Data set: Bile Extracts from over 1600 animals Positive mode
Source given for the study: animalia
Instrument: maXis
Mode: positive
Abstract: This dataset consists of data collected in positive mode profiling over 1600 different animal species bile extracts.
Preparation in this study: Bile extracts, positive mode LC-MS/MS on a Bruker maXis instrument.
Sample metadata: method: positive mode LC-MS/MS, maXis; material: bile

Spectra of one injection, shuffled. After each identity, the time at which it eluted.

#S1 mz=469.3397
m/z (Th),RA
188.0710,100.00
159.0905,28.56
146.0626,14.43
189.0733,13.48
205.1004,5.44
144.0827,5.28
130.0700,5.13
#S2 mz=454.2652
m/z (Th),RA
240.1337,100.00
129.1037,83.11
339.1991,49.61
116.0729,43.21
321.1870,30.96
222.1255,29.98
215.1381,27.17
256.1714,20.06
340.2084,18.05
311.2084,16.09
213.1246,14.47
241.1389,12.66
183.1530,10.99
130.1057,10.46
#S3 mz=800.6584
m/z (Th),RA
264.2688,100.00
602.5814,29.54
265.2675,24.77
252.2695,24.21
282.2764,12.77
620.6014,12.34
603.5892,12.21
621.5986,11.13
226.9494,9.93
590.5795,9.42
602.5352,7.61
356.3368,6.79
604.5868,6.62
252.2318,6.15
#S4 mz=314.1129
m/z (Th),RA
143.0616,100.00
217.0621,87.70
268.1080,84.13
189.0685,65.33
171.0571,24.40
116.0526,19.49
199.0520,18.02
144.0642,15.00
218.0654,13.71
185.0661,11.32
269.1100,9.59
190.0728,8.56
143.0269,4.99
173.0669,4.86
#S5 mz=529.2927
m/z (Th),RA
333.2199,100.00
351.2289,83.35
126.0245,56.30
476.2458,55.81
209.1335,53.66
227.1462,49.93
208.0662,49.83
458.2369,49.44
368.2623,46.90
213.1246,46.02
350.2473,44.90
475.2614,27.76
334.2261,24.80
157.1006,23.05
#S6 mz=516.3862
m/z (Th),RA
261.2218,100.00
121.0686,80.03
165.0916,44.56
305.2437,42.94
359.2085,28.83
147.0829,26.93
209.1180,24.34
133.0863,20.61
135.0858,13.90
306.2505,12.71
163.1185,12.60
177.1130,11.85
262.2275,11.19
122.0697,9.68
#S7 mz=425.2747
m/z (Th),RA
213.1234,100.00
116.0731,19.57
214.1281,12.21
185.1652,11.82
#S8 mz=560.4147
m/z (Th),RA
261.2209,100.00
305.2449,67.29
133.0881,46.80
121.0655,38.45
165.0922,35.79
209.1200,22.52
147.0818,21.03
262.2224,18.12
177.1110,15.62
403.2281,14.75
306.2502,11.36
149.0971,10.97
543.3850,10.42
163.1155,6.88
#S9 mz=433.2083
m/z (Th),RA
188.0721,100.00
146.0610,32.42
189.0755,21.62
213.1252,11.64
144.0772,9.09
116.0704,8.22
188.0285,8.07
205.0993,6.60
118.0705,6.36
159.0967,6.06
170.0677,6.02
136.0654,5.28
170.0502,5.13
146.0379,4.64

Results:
S1 (469.3397): FA 18:1 amide of tryptophan, C29H44N2O3, [M+H]+ (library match). Belongs to N-acyl amide. Retention time: 7.4 min.
Peaks: 188.0710: C11H10NO2+
S2 (454.2652): Ion C21H36N5O6+, likely [M+H]+ of C21H35N5O6; structure open. Retention time: 2.4 min.
Chance of each structure for C21H35N5O6 [M+H]+: CC(C)C(NC(=O)C(CCCCN)NC(=O)C1CCC(=O)N1)C(=O)N1CCCC1C(=O)O (in silico), p=0.21; not listed, p=0.79
Peaks: 129.1037: C6H13N2O+; 213.1246: C10H17N2O3+; 222.1255: C11H16N3O2+; 240.1337: C11H18N3O3+; 256.1714: C17H22NO+; 311.2084: C15H27N4O3+; 321.1870: C20H23N3O+•
S3 (800.6584): Ion C46H90NO9+, likely [M+H]+ of C46H89NO9; structure open. Confidence 0.95. Retention time: 10.1 min.
Peaks: 252.2318: C16H30NO+; 252.2695: C17H34N+; 264.2688: C18H34N+; 602.5352: C35H72NO6+; 602.5814: C44H74+•; 603.5892: C44H75+; 620.6014: C40H78NO3+; 621.5986: C44H77O+
S4 (314.1129): Ion C16H16N3O4+, likely [M+H]+ of C16H15N3O4; structure open. Confidence 0.93. Retention time: 3.6 min.
Chance of each structure for C16H15N3O4 [M+H]+: O=C(O)C1CCCN1C(=O)c1ccc(-c2ccccn2)[nH]c1=O, p=0.19; 1-(3-pyrazin-2-yloxybenzoyl)pyrrolidine-2-carboxylic acid, O=C(O)C1CCCN1C(=O)c1cccc(Oc2cnccn2)c1, p=0.06; not listed, p=0.75
Peaks: 143.0616: C9H7N2+; 171.0571: C10H7N2O+; 199.0520: C11H7N2O2+; 217.0621: C11H9N2O3+ (loss of C5H7NO); 268.1080: C15H14N3O2+ (loss of CH2O2)
S5 (529.2927): Ion C26H45N2O7S+, likely [M+NH4]+ of C26H41NO7S; structure open. Class: Steroids and steroid derivatives. Retention time: 3.2 min.
Chance of each structure for C26H41NO7S [M+NH4]+: CC(CCC(=O)NCCS(=O)(=O)O)C1CCC2C3C(=O)CC4CC(=O)CCC4(C)C3CC(O)C12C (in silico), p=0.15; CC(CCC(=O)NCCS(=O)(=O)O)C1CCC2C3=CC(=O)C4CC(O)CCC4(C)C3CC(O)C21C (in silico), p=0.03; not listed, p=0.82
Peaks: 126.0245: C5H6N2S+•; 208.0662: C7H14NO4S+; 213.1246: C10H17N2O3+; 227.1462: C13H23OS+; 350.2473: C24H32NO+; 351.2289: C19H31N2O4+; 458.2369: C26H36NO4S+ (loss of H9NO3); 476.2458: C26H38NO5S+ (loss of 2 H2O + NH3)
S6 (516.3862): Ion C28H54NO7+, likely [M+NH4]+ of C28H50O7; structure open. Confidence 0.93. Retention time: 6.8 min.
Chance of each structure for C28H50O7 [M+NH4]+: CCCCCCCCCCc1ccc(OCCOCCOCCOCCOCCOCCO)cc1, p=0.41; CCCCCCCC(C)(C)c1ccc(OCCOCCOCCOCCOCCOCCO)cc1 (in silico), p=0.05; not listed, p=0.54
Peaks: 165.0916: C10H13O2+; 209.1180: C12H17O3+; 261.2218: C18H29O+; 359.2085: C18H31O7+
S7 (425.2747): Ion C21H37N4O5+, likely [M+H]+ of C21H36N4O5; structure open. Class: Polypeptides. Confidence 0.95. Retention time: 2.7 min.
Chance of each structure for C21H36N4O5 [M+H]+: CC(C)CC(N)C(=O)NC(C(=O)N1CCCC1C(=O)N1CCCC1C(=O)O)C(C)C, p=0.23; CCC(C)C(N)C(=O)NC(C(=O)N1CCCC1C(=O)N1CCCC1C(=O)O)C(C)C (in silico), p=0.04; not listed, p=0.73
Peaks: 185.1652: C10H21N2O+; 213.1234: C10H17N2O3+
S8 (560.4147): The ion is C30H58NO8+. Retention time: 6.7 min.
Peaks: 121.0655: C8H9O+; 147.0818: C10H11O+; 149.0971: C10H13O+; 165.0922: C10H13O2+; 209.1200: C15H15N+•; 261.2209: C18H29O+
S9 (433.2083): Ion C21H29N4O6+, likely [M+H]+ of C21H28N4O6; structure open. Retention time: 1.1 min.
Peaks: 116.0704: C5H10NO2+; 144.0772: C5H10N3O2+; 146.0610: C9H8NO+; 170.0677: C4H12NO6+; 188.0721: C11H10NO2+; 205.0993: C11H13N2O2+; 213.1252: C10H17N2O3+
